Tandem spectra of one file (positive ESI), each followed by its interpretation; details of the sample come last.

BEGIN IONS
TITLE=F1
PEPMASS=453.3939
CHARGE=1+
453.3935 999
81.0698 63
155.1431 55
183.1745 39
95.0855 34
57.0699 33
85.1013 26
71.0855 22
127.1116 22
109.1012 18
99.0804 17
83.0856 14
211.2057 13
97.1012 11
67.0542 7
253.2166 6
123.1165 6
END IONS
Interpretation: Ion formula C28H53O4+; adduct and structure open. Possibly formed in the source. Eluted at 533 s. CE 23.
Annotated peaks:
  453.3935: precursor
  253.2166: C16H29O2+
  211.2057: C14H27O+
  183.1745: C12H23O+
  155.1431: C10H19O+
  127.1116: C8H15O+
  123.1165: C9H15+
  109.1012: C8H13+
  99.0804: C6H11O+
  97.1012: C7H13+
  95.0855: C7H11+
  85.1013: C6H13+
  83.0856: C6H11+
  81.0698: C6H9+
  71.0855: C5H11+
  67.0542: C5H7+
  57.0699: C4H9+

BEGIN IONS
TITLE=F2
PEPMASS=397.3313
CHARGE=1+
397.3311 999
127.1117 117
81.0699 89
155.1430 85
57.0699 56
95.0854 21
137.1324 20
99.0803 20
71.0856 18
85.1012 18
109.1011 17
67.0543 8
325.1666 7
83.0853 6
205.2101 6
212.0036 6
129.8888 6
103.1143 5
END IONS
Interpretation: Ion formula C24H45O4+; adduct and structure open. Likely class: Fatty Acyls. Eluted at 532 s. CE 23.
Annotated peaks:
  397.3311: precursor
  155.1430: C10H19O+
  137.1324: C10H17+
  127.1117: C8H15O+
  109.1011: C8H13+
  99.0803: C6H11O+
  95.0854: C7H11+
  85.1012: C6H13+
  83.0853: C6H11+
  81.0699: C6H9+
  71.0856: C5H11+
  67.0543: C5H7+
  57.0699: C4H9+

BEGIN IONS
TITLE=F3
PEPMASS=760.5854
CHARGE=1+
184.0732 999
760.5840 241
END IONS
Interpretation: Lipid: PC 34:1 (C42H82NO8P, [M+H]+). Eluted at 535 s. CE 23.
Annotated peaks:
  760.5840: precursor
  184.0732: C5H15NO4P+

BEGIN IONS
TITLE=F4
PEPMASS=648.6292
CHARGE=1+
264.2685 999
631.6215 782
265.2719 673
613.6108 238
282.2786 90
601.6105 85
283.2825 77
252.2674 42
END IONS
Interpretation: Cer 18:1;O2/24:1, C42H81NO3, [M+H]+; ceramide by its class-specific fragments. Eluted at 534 s. CE 23.
Annotated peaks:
  282.2786: C18H36NO+
  264.2685: C18H34N+

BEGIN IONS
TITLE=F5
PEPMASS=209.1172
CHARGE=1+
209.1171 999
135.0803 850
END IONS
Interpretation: Ion formula C12H17O3+; adduct and structure open. Eluted at 531 s. CE 23.
Annotated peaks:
  209.1171: precursor
  135.0803: C9H11O+ (C3H6O2 lost)

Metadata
Species: Homo sapiens
Mass spectrometer: Thermo Orbitrap Exploris 240
Time: 24 hours post infection
Material: cultured fibroblast cells
Treatment: HCMV infection (TB40/E-GFP)
Strain: HFF-hTERT fibroblasts
Sample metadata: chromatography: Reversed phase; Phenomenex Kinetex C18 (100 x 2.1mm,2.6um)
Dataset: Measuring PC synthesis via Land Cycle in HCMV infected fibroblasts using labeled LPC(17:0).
